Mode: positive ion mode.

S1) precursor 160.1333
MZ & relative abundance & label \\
55.0548 & 2 & C4H7+ (loss of C4H11NO2) \\
58.0656 & 7 & C3H8N+ (loss of C5H10O2) \\
59.0496 & 2 & C3H7O+ (loss of C5H11NO) \\
59.0734 & 6 &  \\
60.0812 & 25 & C3H10N+ (loss of C5H8O2) \\
70.0654 & 11 & C4H8N+ (loss of C4H10O2) \\
71.0688 & 1 &  \\
72.0811 & 1 &  \\
84.0809 & 1 &  \\
101.0598 & 6 & C5H9O2+ (loss of C3H9N) \\
103.0240 & 1 &  \\
113.0710 & 7 &  \\
114.0550 & 2 &  \\
114.0743 & 1 &  \\
114.0913 & 1 & C6H12NO+ (loss of C2H6O) \\
115.0867 & 1 &  \\
133.0346 & 7 &  \\
151.0452 & 3 &  \\
160.1333 & 100 & C8H18NO2+ (precursor) \\
Assignment: Composition C8H18NO2+; not identified further. Confidence 1.00. Elutes at 0.3 min.

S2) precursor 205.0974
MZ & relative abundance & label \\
84.0810 & 10 & C5H10N+ (loss of C6H3NO2) \\
86.0966 & 4 &  \\
118.0653 & 11 & C8H8N+ (loss of C3H5NO2) \\
120.0810 & 64 & C8H10N+ (loss of C3H3NO2) \\
129.1026 & 7 &  \\
130.0863 & 4 &  \\
132.0810 & 8 & C9H10N+ (loss of C2H3NO2) \\
144.0811 & 15 & C10H10N+ (loss of CH3NO2) \\
146.0603 & 93 & C9H8NO+ (loss of C2H5NO) \\
147.0644 & 4 &  \\
147.1130 & 5 &  \\
159.0918 & 10 & C10H11N2+ (loss of CH2O2) \\
170.0602 & 6 & C11H8NO+ (loss of H2O + NH3) \\
177.1024 & 5 & C10H13N2O+ (loss of CO) \\
188.0710 & 100 & C11H10NO2+ (loss of NH3) \\
189.0749 & 5 &  \\
Assignment: Composition C11H13N2O2+; not identified further. Confidence 1.00. Elutes at 0.8 min.

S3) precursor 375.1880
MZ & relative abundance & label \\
70.0655 & 32 & C4H8N+ \\
72.0811 & 27 & C4H10N+ \\
84.0446 & 49 & C4H6NO+ \\
84.0810 & 40 & C5H10N+ \\
86.0966 & 100 & C5H12N+ \\
87.0555 & 57 & C3H7N2O+ \\
102.0551 & 100 & C4H8NO2+ \\
129.1024 & 35 & C6H13N2O+ \\
130.0865 & 30 & C6H12NO2+ \\
132.1021 & 36 & C6H14NO2+ \\
147.1130 & 37 & C6H15N2O2+ \\
157.0612 & 27 & C6H9N2O3+ \\
171.0767 & 24 & C7H11N2O3+ \\
181.0612 & 35 & C8H9N2O3+ (loss of C7H18N2O4) \\
185.0558 & 24 & C7H9N2O4+ (loss of C8H18N2O3) \\
199.0715 & 45 & C8H11N2O4+ (loss of C7H16N2O3) \\
201.1234 & 19 & C9H17N2O3+ (loss of C6H10N2O4) \\
216.0983 & 93 & C8H14N3O4+ (loss of C7H13NO3) \\
226.0827 & 61 & C9H12N3O4+ (loss of C6H15NO3) \\
243.1343 & 24 & C11H19N2O4+ (loss of C4H8N2O3) \\
244.0931 & 67 & C9H14N3O5+ (loss of C6H13NO2) \\
341.1350 & 19 &  \\
Assignment: C15H27N4O7+; most likely C15H26N4O7 as [M+H]+. No structure assigned. Confidence 0.97. Elutes at 0.7 min.
Structure candidates for C15H26N4O7 [M+H]+, most likely first: Asn-Glu-Ile, CCC(C)C(NC(=O)C(CCC(=O)O)NC(=O)C(N)CC(N)=O)C(=O)O: 0.09 | Asn-Glu-Leu, CC(C)CC(NC(=O)C(CCC(=O)O)NC(=O)C(N)CC(N)=O)C(=O)O: 0.06 | none of these: 0.85

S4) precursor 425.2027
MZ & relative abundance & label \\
60.0449 & 5 & C2H6NO+ \\
70.0654 & 10 & C4H8N+ \\
72.0812 & 63 & C4H10N+ \\
84.0448 & 7 & C4H6NO+ \\
84.0809 & 13 & C5H10N+ \\
86.0966 & 14 & C5H12N+ \\
87.0554 & 8 & C3H7N2O+ \\
110.0716 & 10 & C5H8N3+ \\
120.0811 & 15 & C8H10N+ \\
129.1027 & 8 & C6H13N2O+ \\
130.0865 & 5 & C6H12NO2+ \\
136.0759 & 31 & C8H10NO+ \\
160.0758 & 5 & C10H10NO+ \\
175.1080 & 34 & C7H15N2O3+ \\
178.0864 & 9 & C10H12NO2+ \\
207.1133 & 16 & C11H15N2O2+ \\
223.1083 & 100 & C11H15N2O3+ \\
224.1120 & 5 &  \\
251.1029 & 35 & C12H15N2O4+ (loss of C7H14N2O3) \\
Assignment: C19H29N4O7+; most likely C19H28N4O7 as [M+H]+. No structure assigned. Confidence 0.98. Elutes at 0.7 min.
Structure candidates for C19H28N4O7 [M+H]+, most likely first: CC(C)C(NC(=O)C(Cc1ccc(O)cc1)NC(=O)C(N)CO)C(=O)NCC(=O)O (in silico): 0.20 | none of these: 0.80

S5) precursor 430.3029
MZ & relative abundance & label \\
70.0655 & 30 & C4H8N+ \\
72.0811 & 93 & C4H10N+ \\
84.0446 & 18 & C4H6NO+ \\
84.0810 & 63 & C5H10N+ \\
86.0966 & 100 & C5H12N+ \\
102.0552 & 9 & C4H8NO2+ \\
110.0715 & 16 & C5H8N3+ \\
129.1024 & 80 & C6H13N2O+ \\
130.0866 & 44 & C6H12NO2+ \\
136.0621 & 16 &  \\
143.1182 & 26 & C7H15N2O+ \\
147.1130 & 77 & C6H15N2O2+ \\
157.1339 & 27 & C8H17N2O+ \\
171.1131 & 18 &  \\
185.0925 & 14 & C8H13N2O3+ \\
185.1288 & 27 &  \\
186.1227 & 8 &  \\
199.1811 & 8 &  \\
204.1348 & 14 &  \\
246.1819 & 18 & C11H24N3O3+ (loss of C9H16N2O2) \\
260.1969 & 18 & C12H26N3O3+ (loss of C8H14N2O2) \\
430.3074 & 65 & C20H40N5O5+ (precursor) \\
Assignment: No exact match. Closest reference: leucylvalyllysine, CC(C)CC(N)C(=O)NC(C(=O)NC(CCCCN)C(=O)O)C(C)C ([M+H]+ 359.2653), shifted by +71.0371 (+C3H5NO). Formula C20H39N5O5, [M+H]+. The link is tentative. Elutes at 0.5 min.

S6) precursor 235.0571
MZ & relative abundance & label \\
60.0449 & 42 & C2H6NO+ (loss of C4H7KN3NaO) \\
70.0655 & 28 & C4H8N+ (loss of C2H5KN3NaO2) \\
72.0811 & 24 & C4H10N+ (loss of C2H3KN3NaO2) \\
74.0604 & 33 & C3H8NO+ (loss of C3H5KN3NaO) \\
84.0446 & 27 & C4H6NO+ (loss of C2H7KN3NaO) \\
84.0810 & 100 & C5H10N+ (loss of CH3KN3NaO2) \\
86.0966 & 21 & C5H12N+ (loss of CHKN3NaO2) \\
97.0285 & 13 &  \\
102.0551 & 17 & C4H8NO2+ (loss of C2H5KN3Na) \\
106.0501 & 12 &  \\
110.0714 & 34 & C5H8N3+ (loss of CH5KNNaO2) \\
129.1024 & 59 & C6H13N2O+ (loss of KN2NaO) \\
130.0501 & 19 &  \\
130.0865 & 36 &  \\
146.0810 & 10 &  \\
147.1130 & 31 &  \\
148.0607 & 26 &  \\
188.0917 & 10 &  \\
207.0175 & 10 &  \\
216.0872 & 15 &  \\
225.0285 & 12 &  \\
235.0568 & 84 & C6H13KN4NaO2+ (precursor) \\
Assignment: Composition C6H13KN4NaO2+; not identified further. This ion alone may not settle the call. Confidence 0.97. Elutes at 0.3 min.

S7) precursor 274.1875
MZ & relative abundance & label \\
60.0561 & 11 &  \\
70.0655 & 34 & C4H8N+ \\
72.0811 & 35 & C4H10N+ \\
84.0445 & 6 & C4H6NO+ (loss of C7H18N4O2) \\
84.0810 & 48 & C5H10N+ (loss of C6H14N4O3) \\
86.0965 & 10 & C5H12N+ (loss of C6H12N4O3) \\
112.0870 & 6 & C5H10N3+ (loss of C6H14N2O3) \\
115.0868 & 7 & C5H11N2O+ (loss of C6H13N3O2) \\
116.0706 & 11 & C5H10NO2+ (loss of C6H14N4O) \\
129.1024 & 13 & C6H13N2O+ (loss of C5H11N3O2) \\
130.0865 & 10 & C6H12NO2+ (loss of C5H12N4O) \\
142.0976 & 14 & C6H12N3O+ (loss of C5H12N2O2) \\
147.1129 & 6 & C6H15N2O2+ (loss of C5H9N3O) \\
158.0926 & 14 & C6H12N3O2+ (loss of C5H12N2O) \\
159.0281 & 7 &  \\
175.1192 & 73 & C6H15N4O2+ (loss of C5H9NO) \\
175.1418 & 7 &  \\
187.0369 & 8 &  \\
215.1392 & 5 & C10H19N2O3+ (loss of CH5N3) \\
239.1504 & 7 & C11H19N4O2+ (loss of H2O + NH3) \\
257.1609 & 15 & C11H21N4O3+ (loss of NH3) \\
274.1873 & 100 & C11H24N5O3+ (precursor) \\
Assignment: C11H24N5O3+; most likely C11H23N5O3 as [M+H]+. No structure assigned. Confidence 0.95. Elutes at 0.3 min.
Structure candidates for C11H23N5O3 [M+H]+, most likely first: Arg-Val, CC(C)C(NC(=O)C(N)CCCNC(=N)N)C(=O)O: 0.06 | Valylarginine, CC(C)C(N)C(=O)NC(CCCNC(=N)N)C(=O)O: 0.04 | none of these: 0.90

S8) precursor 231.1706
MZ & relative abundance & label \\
55.0548 & 5 & C4H7+ (loss of C7H16N2O3) \\
60.0813 & 3 &  \\
70.0656 & 6 & C4H8N+ (loss of C7H15NO3) \\
72.0812 & 87 & C4H10N+ (loss of C7H13NO3) \\
85.0286 & 26 &  \\
86.0966 & 100 & C5H12N+ (loss of C6H11NO3) \\
118.0864 & 3 &  \\
132.1021 & 6 & C6H14NO2+ (loss of C5H9NO) \\
173.0812 & 4 &  \\
185.1652 & 4 & C10H21N2O+ (loss of CH2O2) \\
231.1708 & 5 & C11H23N2O3+ (precursor) \\
Assignment: Level 3: C11H22N2O3 | [M+H]+ | ValylIsoleucine or isomer | CCC(C)C(NC(=O)C(N)C(C)C)C(=O)O Ambiguous: Leucylvaline (CC(C)CC(N)C(=O)NC(C(=O)O)C(C)C) fits too. Elutes at 0.7 min.

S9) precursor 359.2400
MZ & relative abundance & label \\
60.0561 & 11 &  \\
70.0655 & 28 & C4H8N+ \\
72.0811 & 40 & C4H10N+ \\
84.0446 & 6 & C4H6NO+ \\
84.0810 & 33 & C5H10N+ \\
86.0966 & 100 & C5H12N+ \\
102.0551 & 5 & C4H8NO2+ \\
112.0870 & 7 & C5H10N3+ \\
115.0867 & 7 & C5H11N2O+ \\
116.0708 & 16 & C5H10NO2+ \\
129.1024 & 34 & C6H13N2O+ \\
130.0865 & 39 & C6H12NO2+ \\
147.1130 & 67 & C6H15N2O2+ \\
157.1338 & 32 & C8H17N2O+ \\
158.0926 & 18 & C6H12N3O2+ \\
175.1192 & 74 & C6H15N4O2+ (loss of C9H16N2O2) \\
185.1290 & 8 & C9H17N2O2+ (loss of C6H14N4O2) \\
185.1650 & 40 &  \\
213.1598 & 9 &  \\
260.1969 & 10 &  \\
324.2023 & 7 & C15H26N5O3+ (loss of H2O + NH3) \\
359.2353 & 69 &  \\
Assignment: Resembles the [M+H]+ spectrum of leucylisoleucylarginine (CCC(C)C(NC(=O)C(N)CC(C)C)C(=O)NC(CCCN=C(N)N)C(=O)O, m/z 401.2871); the precursor differs by -C3H6. That gives C15H30N6O4 ([M+H]+). Treat the relationship as a lead only. Elutes at 0.3 min.

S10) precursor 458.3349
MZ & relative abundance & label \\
70.0656 & 66 & C4H8N+ \\
72.0812 & 70 & C4H10N+ \\
84.0446 & 6 & C4H6NO+ \\
84.0810 & 43 & C5H10N+ \\
86.0967 & 100 & C5H12N+ \\
101.0712 & 5 & C4H9N2O+ \\
110.0715 & 23 & C5H8N3+ \\
116.0709 & 11 & C5H10NO2+ \\
129.1024 & 72 & C6H13N2O+ \\
130.0865 & 30 & C6H12NO2+ \\
143.1178 & 5 & C7H15N2O+ \\
147.1131 & 61 & C6H15N2O2+ \\
171.1493 & 41 & C9H19N2O+ \\
175.1194 & 26 & C6H15N4O2+ \\
183.1501 & 5 & C10H19N2O+ \\
185.1652 & 17 & C10H21N2O+ \\
199.1447 & 26 & C10H19N2O2+ \\
199.1812 & 6 & C11H23N2O+ \\
213.1606 & 13 & C11H21N2O2+ \\
242.1865 & 10 & C12H24N3O2+ \\
260.1972 & 27 & C12H26N3O3+ (loss of C10H18N2O2) \\
343.2098 & 12 & C16H29N3O5+• \\
Assignment: C22H44N5O5+; most likely C22H43N5O5 as [M+H]+. No structure assigned. Confidence 0.92. Elutes at 0.7 min.
Structure candidates for C22H43N5O5 [M+H]+, most likely first: CC(C)CC(NC(=O)C(NC(=O)C(N)C(C)C)C(C)C)C(=O)NC(CCCCN)C(=O)O (in silico): 0.08 | CCC(C)C(NC(=O)C(NC(=O)C(N)C(C)C)C(C)C)C(=O)NC(CCCCN)C(=O)O (in silico): 0.03 | none of these: 0.89

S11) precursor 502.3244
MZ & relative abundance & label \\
70.0656 & 31 & C4H8N+ \\
72.0812 & 24 & C4H10N+ \\
84.0445 & 14 & C4H6NO+ \\
84.0811 & 38 & C5H10N+ \\
86.0966 & 100 & C5H12N+ \\
101.0711 & 10 & C4H9N2O+ \\
102.0551 & 10 & C4H8NO2+ \\
110.0717 & 7 & C5H8N3+ \\
116.0710 & 6 & C5H10NO2+ \\
120.0813 & 6 & C8H10N+ \\
129.1024 & 48 & C6H13N2O+ \\
130.0865 & 20 & C6H12NO2+ \\
136.0761 & 7 & C8H10NO+ \\
147.1130 & 29 & C6H15N2O2+ \\
175.1196 & 17 & C6H15N4O2+ \\
199.1808 & 34 & C11H23N2O+ \\
200.1395 & 6 & C9H18N3O2+ \\
227.1754 & 10 & C12H23N2O2+ \\
240.1346 & 8 & C11H18N3O3+ \\
258.1444 & 22 & C11H20N3O4+ \\
276.1543 & 13 &  \\
502.3259 & 35 & C23H44N5O7+ (precursor) \\
Assignment: C23H44N5O7+; most likely C23H43N5O7 as [M+H]+. No structure assigned. Confidence 0.91. Elutes at 0.6 min.

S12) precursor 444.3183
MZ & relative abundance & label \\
70.0655 & 57 & C4H8N+ \\
72.0811 & 64 & C4H10N+ \\
84.0447 & 8 & C4H6NO+ \\
84.0810 & 47 & C5H10N+ \\
86.0966 & 38 & C5H12N+ \\
101.0711 & 6 & C4H9N2O+ \\
101.1075 & 6 & C5H13N2+ \\
129.1024 & 100 & C6H13N2O+ \\
130.0865 & 33 & C6H12NO2+ \\
147.1130 & 58 & C6H15N2O2+ \\
157.0977 & 10 & C7H13N2O2+ \\
171.1493 & 35 & C9H19N2O+ \\
173.1288 & 19 & C8H17N2O2+ \\
175.1189 & 6 & C6H15N4O2+ \\
185.0923 & 7 & C8H13N2O3+ \\
199.1443 & 26 & C10H19N2O2+ \\
218.1502 & 10 & C9H20N3O3+ \\
226.1556 & 7 & C11H20N3O2+ \\
244.1295 & 7 & C10H18N3O4+ \\
244.1657 & 32 & C11H22N3O3+ \\
246.1814 & 26 & C11H24N3O3+ (loss of C10H18N2O2) \\
444.3198 & 24 & C21H42N5O5+ (precursor) \\
Assignment: C21H42N5O5+; most likely C21H41N5O5 as [M+H]+. No structure assigned. Class: Polypeptides. Confidence 0.99. Elutes at 0.4 min.
Structure candidates for C21H41N5O5 [M+H]+, most likely first: CC(C)C(N)C(=O)NC(C(=O)NC(C(=O)NC(CCCCN)C(=O)O)C(C)C)C(C)C (in silico): 0.16 | none of these: 0.84

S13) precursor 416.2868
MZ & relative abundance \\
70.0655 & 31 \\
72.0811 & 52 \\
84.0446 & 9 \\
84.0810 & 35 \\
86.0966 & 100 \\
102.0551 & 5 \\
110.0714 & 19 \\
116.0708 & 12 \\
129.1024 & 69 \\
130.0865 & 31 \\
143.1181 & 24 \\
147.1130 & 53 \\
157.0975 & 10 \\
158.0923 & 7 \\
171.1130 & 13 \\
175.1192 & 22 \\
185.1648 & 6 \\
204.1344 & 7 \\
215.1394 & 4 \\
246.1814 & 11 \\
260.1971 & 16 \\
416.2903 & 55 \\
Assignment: No confident match or formula. Elutes at 0.5 min.

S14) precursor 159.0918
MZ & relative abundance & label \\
55.9350 & 6 &  \\
60.0449 & 4 &  \\
70.0655 & 2 &  \\
72.0812 & 4 &  \\
72.9375 & 2 &  \\
87.0554 & 2 &  \\
113.9639 & 4 &  \\
114.0914 & 2 &  \\
115.0541 & 3 &  \\
117.0575 & 4 &  \\
118.0655 & 3 &  \\
125.0028 & 2 &  \\
128.9509 & 6 &  \\
130.0653 & 13 & C9H8N+ (loss of CH3N) \\
131.9745 & 3 &  \\
132.0809 & 69 & C9H10N+ (loss of HCN) \\
133.0848 & 3 &  \\
135.9456 & 3 &  \\
142.0653 & 9 & C10H8N+ (loss of NH3) \\
146.9615 & 4 &  \\
153.9564 & 2 &  \\
159.0919 & 100 & C10H11N2+ (precursor) \\
Assignment: Composition C10H11N2+; not identified further. Confidence 0.99. Elutes at 0.8 min.

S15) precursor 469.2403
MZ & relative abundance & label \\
70.0655 & 13 & C4H8N+ \\
84.0445 & 5 & C4H6NO+ \\
84.0810 & 10 & C5H10N+ \\
86.0966 & 20 & C5H12N+ \\
110.0714 & 100 & C5H8N3+ \\
124.0871 & 5 & C6H10N3+ \\
129.1018 & 7 & C6H13N2O+ \\
136.0760 & 13 & C8H10NO+ \\
138.0664 & 11 & C6H8N3O+ \\
148.0609 & 4 & C5H10NO4+ \\
156.0769 & 4 & C6H10N3O2+ \\
178.1343 & 29 & C10H16N3+ \\
206.1292 & 5 & C11H16N3O+ \\
209.1031 & 5 &  \\
213.1233 & 7 & C10H17N2O3+ \\
223.1558 & 73 & C11H19N4O+ \\
224.1589 & 4 &  \\
227.1144 & 5 & C9H15N4O3+ \\
229.1557 & 5 & C11H21N2O3+ \\
251.1506 & 43 & C12H19N4O2+ \\
304.1768 & 7 &  \\
469.2404 & 12 & C20H33N6O7+ (precursor) \\
Assignment: C20H33N6O7+; most likely C20H32N6O7 as [M+H]+. No structure assigned. Confidence 0.98. Elutes at 0.4 min.
Structure candidates for C20H32N6O7 [M+H]+, most likely first: CC(C)CC(N)C(=O)NC(Cc1cnc[nH]1)C(=O)NC(C)C(=O)NC(CCC(=O)O)C(=O)O (in silico): 0.08 | CCC(C)C(N)C(=O)NC(Cc1cnc[nH]1)C(=O)NC(C)C(=O)NC(CCC(=O)O)C(=O)O (in silico): 0.04 | CCC(C)C(NC(=O)C(N)Cc1cnc[nH]1)C(=O)NC(C)C(=O)NC(CCC(=O)O)C(=O)O (in silico): 0.03 | none of these: 0.85

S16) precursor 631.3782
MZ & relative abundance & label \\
60.0562 & 6 &  \\
70.0656 & 36 & C4H8N+ \\
84.0446 & 5 & C4H6NO+ \\
84.0810 & 7 & C5H10N+ \\
86.0966 & 100 & C5H12N+ \\
102.0550 & 7 & C4H8NO2+ \\
112.0872 & 6 & C5H10N3+ \\
115.0869 & 7 & C5H11N2O+ \\
116.0707 & 17 & C5H10NO2+ \\
129.1024 & 12 & C6H13N2O+ \\
130.0863 & 5 & C6H12NO2+ \\
147.1126 & 5 & C6H15N2O2+ \\
158.0931 & 18 & C6H12N3O2+ \\
175.1193 & 48 & C6H15N4O2+ \\
199.1799 & 35 & C11H23N2O+ \\
203.1031 & 16 & C8H15N2O4+ \\
226.1169 & 4 &  \\
227.1758 & 7 & C12H23N2O2+ \\
231.0981 & 14 & C9H15N2O5+ \\
269.1236 & 6 &  \\
287.1366 & 4 &  \\
631.3788 & 57 & C27H51N8O9+ (precursor) \\
Assignment: Composition C27H51N8O9+; not identified further. Confidence 0.94. Elutes at 0.8 min.

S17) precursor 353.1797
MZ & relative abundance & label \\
70.0656 & 27 & C4H8N+ \\
72.0811 & 43 & C4H10N+ \\
74.0605 & 7 & C3H8NO+ \\
84.0445 & 23 & C4H6NO+ \\
84.0810 & 37 & C5H10N+ \\
86.0967 & 61 & C5H12N+ \\
91.9297 & 5 &  \\
104.0531 & 8 &  \\
110.0714 & 26 & C5H8N3+ \\
120.0809 & 64 & C8H10N+ \\
121.0846 & 6 &  \\
129.1023 & 19 & C6H13N2O+ \\
130.0868 & 19 & C6H12NO2+ \\
136.0758 & 18 & C8H10NO+ \\
147.1130 & 17 & C6H15N2O2+ \\
173.1288 & 19 & C8H17N2O2+ (loss of C6H9N2NaO3) \\
175.1199 & 5 &  \\
177.1024 & 25 & C10H13N2O+ (loss of C4H13N2NaO4) \\
219.1492 & 5 & C13H19N2O+ (loss of CH7N2NaO4) \\
240.0959 & 71 & C8H15N3NaO4+ (loss of C6H11NO) \\
282.1435 & 15 & C11H21N3NaO4+ (loss of C3H5NO) \\
353.1805 & 100 & C14H26N4NaO5+ (precursor) \\
Assignment: C14H26N4NaO5+; most likely C14H26N4O5 as [M+Na]+. No structure assigned. This ion alone may not settle the call. Confidence 0.90. Elutes at 0.8 min.

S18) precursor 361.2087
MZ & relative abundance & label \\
70.0656 & 17 & C4H8N+ \\
72.0812 & 36 & C4H10N+ \\
74.0604 & 19 & C3H8NO+ \\
84.0447 & 15 & C4H6NO+ \\
84.0811 & 18 & C5H10N+ \\
86.0966 & 100 & C5H12N+ \\
119.0819 & 10 & C4H11N2O2+ \\
129.1026 & 15 & C6H13N2O+ \\
130.0865 & 11 & C6H12NO2+ \\
132.1023 & 31 & C6H14NO2+ \\
140.0710 & 15 & C7H10NO2+ \\
147.1131 & 19 & C6H15N2O2+ \\
148.0606 & 11 & C5H10NO4+ \\
175.1193 & 10 & C6H15N4O2+ (loss of C9H14O4) \\
184.1084 & 14 & C8H14N3O2+ (loss of C7H15NO4) \\
185.0923 & 11 & C8H13N2O3+ (loss of C7H16N2O3) \\
185.1653 & 37 & C10H21N2O+ (loss of C5H8N2O5) \\
187.1445 & 12 & C9H19N2O2+ (loss of C6H10N2O4) \\
212.1035 & 15 & C9H14N3O3+ (loss of C6H15NO3) \\
213.1600 & 10 & C11H21N2O2+ (loss of C4H8N2O4) \\
230.1132 & 12 & C9H16N3O4+ (loss of C6H13NO2) \\
343.1981 & 18 & C15H27N4O5+ (loss of H2O) \\
Assignment: C15H29N4O6+; most likely C15H28N4O6 as [M+H]+. No structure assigned. Confidence 0.92. Elutes at 0.8 min.

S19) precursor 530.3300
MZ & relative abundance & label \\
55.9308 & 5 &  \\
69.0383 & 5 &  \\
70.0656 & 61 & C4H8N+ \\
72.0812 & 45 & C4H10N+ \\
84.0446 & 28 & C4H6NO+ \\
84.0810 & 10 & C5H10N+ \\
86.0966 & 100 & C5H12N+ \\
91.9267 & 9 &  \\
93.0668 & 6 & C2H9N2O2+ \\
101.0712 & 8 & C4H9N2O+ \\
102.0544 & 6 & C4H8NO2+ \\
110.0712 & 7 & C5H8N3+ \\
116.0710 & 28 & C5H10NO2+ \\
129.1025 & 36 & C6H13N2O+ \\
133.9807 & 7 &  \\
143.0831 & 7 &  \\
152.8740 & 7 &  \\
175.1196 & 44 & C6H15N4O2+ \\
199.1812 & 11 & C11H23N2O+ \\
227.1750 & 8 & C12H23N2O2+ \\
269.8688 & 8 &  \\
530.3318 & 67 & C23H44N7O7+ (precursor) \\
Assignment: Composition C23H44N7O7+; not identified further. Class: Polypeptides. Confidence 0.99. Elutes at 0.7 min.

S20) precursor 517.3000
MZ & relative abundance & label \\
70.0655 & 50 & C4H8N+ \\
72.0811 & 50 & C4H10N+ \\
84.0445 & 26 & C4H6NO+ \\
84.0810 & 62 & C5H10N+ \\
86.0966 & 100 & C5H12N+ \\
101.0710 & 20 & C4H9N2O+ \\
102.0552 & 21 & C4H8NO2+ \\
115.0868 & 13 & C5H11N2O+ \\
116.0708 & 13 & C5H10NO2+ \\
129.0659 & 16 & C5H9N2O2+ \\
129.1023 & 92 & C6H13N2O+ \\
130.0865 & 45 & C6H12NO2+ \\
147.0767 & 13 & C5H11N2O3+ \\
147.1131 & 58 & C6H15N2O2+ \\
158.0928 & 14 & C6H12N3O2+ \\
173.0924 & 14 & C7H13N2O3+ \\
175.1192 & 31 & C6H15N4O2+ \\
187.1077 & 13 & C8H15N2O3+ \\
197.1290 & 12 & C10H17N2O2+ \\
201.1235 & 23 & C9H17N2O3+ \\
218.1502 & 13 & C9H20N3O3+ \\
258.1086 & 14 & C10H16N3O5+ \\
Assignment: Ion formula probably C22H41N6O8+. Confidence 0.75. Elutes at 0.4 min.

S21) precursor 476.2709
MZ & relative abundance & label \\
70.0655 & 10 & C4H8N+ \\
72.0811 & 14 & C4H10N+ \\
74.0602 & 7 & C3H8NO+ \\
84.0445 & 19 & C4H6NO+ \\
84.0810 & 53 & C5H10N+ \\
86.0966 & 56 & C5H12N+ \\
87.0555 & 10 & C3H7N2O+ \\
102.0550 & 21 & C4H8NO2+ \\
116.0707 & 8 & C5H10NO2+ \\
126.0550 & 7 & C6H8NO2+ \\
129.1024 & 73 & C6H13N2O+ \\
130.0865 & 37 & C6H12NO2+ \\
138.0552 & 11 & C7H8NO2+ \\
147.1129 & 47 & C6H15N2O2+ \\
173.1287 & 100 & C8H17N2O2+ \\
175.1193 & 11 & C6H15N4O2+ \\
201.1235 & 30 & C9H17N2O3+ \\
240.1344 & 13 & C11H18N3O3+ \\
258.1449 & 35 & C11H20N3O4+ \\
260.1967 & 7 & C12H26N3O3+ \\
276.1551 & 17 & C11H22N3O5+ \\
476.2744 & 62 & C20H38N5O8+ (precursor) \\
Assignment: C20H38N5O8+; most likely C20H37N5O8 as [M+H]+. No structure assigned. Class: Polypeptides. Confidence 0.94. Elutes at 0.3 min.
Structure candidates for C20H37N5O8 [M+H]+, most likely first: CC(C)CC(NC(=O)C(N)CO)C(=O)NC(CCC(=O)O)C(=O)NC(CCCCN)C(=O)O (in silico): 0.06 | CCC(C)C(NC(=O)C(N)CO)C(=O)NC(CCC(=O)O)C(=O)NC(CCCCN)C(=O)O (in silico): 0.04 | CC(C)CC(N)C(=O)NC(CO)C(=O)NC(CCC(=O)O)C(=O)NC(CCCCN)C(=O)O (in silico): 0.03 | none of these: 0.87

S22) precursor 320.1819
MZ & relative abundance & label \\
60.0450 & 24 & C2H6NO+ \\
70.0655 & 52 & C4H8N+ \\
72.0811 & 34 & C4H10N+ \\
74.0604 & 32 & C3H8NO+ \\
84.0446 & 31 & C4H6NO+ \\
84.0810 & 81 & C5H10N+ \\
86.0966 & 97 & C5H12N+ \\
98.0602 & 30 & C5H8NO+ \\
110.0713 & 35 & C5H8N3+ \\
116.0708 & 100 & C5H10NO2+ \\
120.0809 & 24 & C8H10N+ \\
129.1024 & 82 & C6H13N2O+ (loss of C7H13NO5) \\
130.0653 & 23 & C9H8N+ (loss of C4H18N2O6) \\
130.0863 & 28 & C6H12NO2+ (loss of C7H14N2O4) \\
132.1024 & 29 & C6H14NO2+ (loss of C7H12N2O4) \\
143.0818 & 69 & C6H11N2O2+ (loss of C7H15NO4) \\
144.0810 & 37 & C10H10N+ (loss of C3H16N2O6) \\
146.0603 & 26 & C9H8NO+ (loss of C4H18N2O5) \\
159.0920 & 86 & C10H11N2+ (loss of C3H15NO6) \\
161.0923 & 76 & C6H13N2O3+ (loss of C7H13NO3) \\
189.0874 & 73 & C7H13N2O4+ (loss of C6H13NO2) \\
303.0968 & 42 &  \\
Assignment: C13H26N3O6+; most likely C13H25N3O6 as [M+H]+. No structure assigned. Confidence 0.86. Elutes at 0.7 min.
Structure candidates for C13H25N3O6 [M+H]+, most likely first: Ser-Thr-Ile, CCC(C)C(NC(=O)C(NC(=O)C(N)CO)C(C)O)C(=O)O: 0.14 | Ser-Thr-Leu, CC(C)CC(NC(=O)C(NC(=O)C(N)CO)C(C)O)C(=O)O: 0.10 | none of these: 0.76

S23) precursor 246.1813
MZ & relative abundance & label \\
58.0656 & 8 & C3H8N+ (loss of C8H16N2O3) \\
70.0655 & 20 & C4H8N+ (loss of C7H16N2O3) \\
72.0811 & 86 & C4H10N+ (loss of C7H14N2O3) \\
84.0445 & 7 & C4H6NO+ (loss of C7H18N2O2) \\
84.0810 & 100 & C5H10N+ (loss of C6H14N2O3) \\
86.0966 & 23 & C5H12N+ (loss of C6H12N2O3) \\
100.0758 & 10 & C5H10NO+ (loss of C6H14N2O2) \\
112.1121 & 16 &  \\
129.1023 & 62 & C6H13N2O+ (loss of C5H11NO2) \\
129.1388 & 9 &  \\
130.0499 & 8 & C5H8NO3+ (loss of C6H16N2) \\
130.0864 & 49 & C6H12NO2+ (loss of C5H12N2O) \\
146.1653 & 8 &  \\
147.0766 & 11 & C5H11N2O3+ (loss of C6H13N) \\
147.1129 & 71 & C6H15N2O2+ (loss of C5H9NO) \\
154.0864 & 6 &  \\
158.0813 & 8 &  \\
172.0970 & 9 &  \\
175.1197 & 12 &  \\
228.1708 & 6 & C11H22N3O2+ (loss of H2O) \\
229.1546 & 33 & C11H21N2O3+ (loss of NH3) \\
246.1816 & 92 & C11H24N3O3+ (precursor) \\
Assignment: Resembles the [M+H]+ spectrum of Lysyl-Isoleucine (CCC(C)C(NC(=O)C(N)CCCCN)C(=O)O, m/z 260.1969); the precursor differs by -CH2. That gives C11H23N3O3 ([M+H]+). Treat the relationship as a lead only. Elutes at 0.3 min.

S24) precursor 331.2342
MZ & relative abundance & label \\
70.0655 & 20 & C4H8N+ \\
72.0811 & 14 & C4H10N+ \\
81.0337 & 6 &  \\
84.0446 & 7 & C4H6NO+ \\
84.0810 & 63 & C5H10N+ \\
86.0966 & 90 & C5H12N+ \\
116.0708 & 7 & C5H10NO2+ \\
129.1024 & 66 & C6H13N2O+ \\
130.0499 & 4 & C5H8NO3+ \\
130.0864 & 63 & C6H12NO2+ \\
136.0620 & 29 &  \\
147.0768 & 6 &  \\
147.1130 & 100 & C6H15N2O2+ (loss of C9H16N2O2) \\
152.0708 & 4 &  \\
157.0983 & 4 &  \\
157.1338 & 75 & C8H17N2O+ (loss of C7H14N2O3) \\
158.0924 & 5 &  \\
175.1192 & 13 &  \\
185.1287 & 14 & C9H17N2O2+ (loss of C6H14N2O2) \\
218.1502 & 9 & C9H20N3O3+ (loss of C6H11NO) \\
260.1970 & 7 & C12H26N3O3+ (loss of C3H5NO) \\
331.2368 & 51 & C15H31N4O4+ (precursor) \\
Assignment: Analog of isoleucylisoleucyllysine (CCC(C)C(N)C(=O)NC(C(=O)NC(CCCCN)C(=O)O)C(C)CC); mass difference -42.0470, -C3H6. Likely C15H30N4O4, observed as [M+H]+. The link is tentative. Elutes at 0.3 min.

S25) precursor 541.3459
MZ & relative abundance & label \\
70.0656 & 58 & C4H8N+ \\
72.0812 & 49 & C4H10N+ \\
84.0447 & 13 & C4H6NO+ \\
84.0810 & 17 & C5H10N+ \\
86.0967 & 84 & C5H12N+ \\
110.0715 & 37 & C5H8N3+ \\
112.0871 & 17 & C5H10N3+ \\
115.0870 & 24 & C5H11N2O+ \\
116.0709 & 38 & C5H10NO2+ \\
136.0760 & 19 & C8H10NO+ \\
157.0981 & 11 & C7H13N2O2+ \\
172.1087 & 16 & C7H14N3O2+ \\
175.1198 & 13 & C6H15N4O2+ \\
185.1652 & 56 & C10H21N2O+ \\
197.1031 & 13 &  \\
213.1604 & 19 & C11H21N2O2+ \\
223.1080 & 31 & C11H15N2O3+ \\
251.1028 & 8 & C12H15N2O4+ \\
255.1452 & 8 & C11H19N4O3+ \\
426.2831 & 8 & C19H36N7O4+ (loss of C5H9NO2) \\
444.2943 & 16 & C19H38N7O5+ (loss of C5H7NO) \\
541.3454 & 100 & C24H45N8O6+ (precursor) \\
Assignment: C24H45N8O6+; most likely C24H44N8O6 as [M+H]+. No structure assigned. Confidence 0.98. Elutes at 0.6 min.

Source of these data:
Species: Mus musculus
Mass spectrometer: Q Exactive
Method: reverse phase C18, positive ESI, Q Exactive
Extract: methanol-water (1:1)
Study: ABX 3D Mouse Plates 1-16
Keywords: 3DMouse
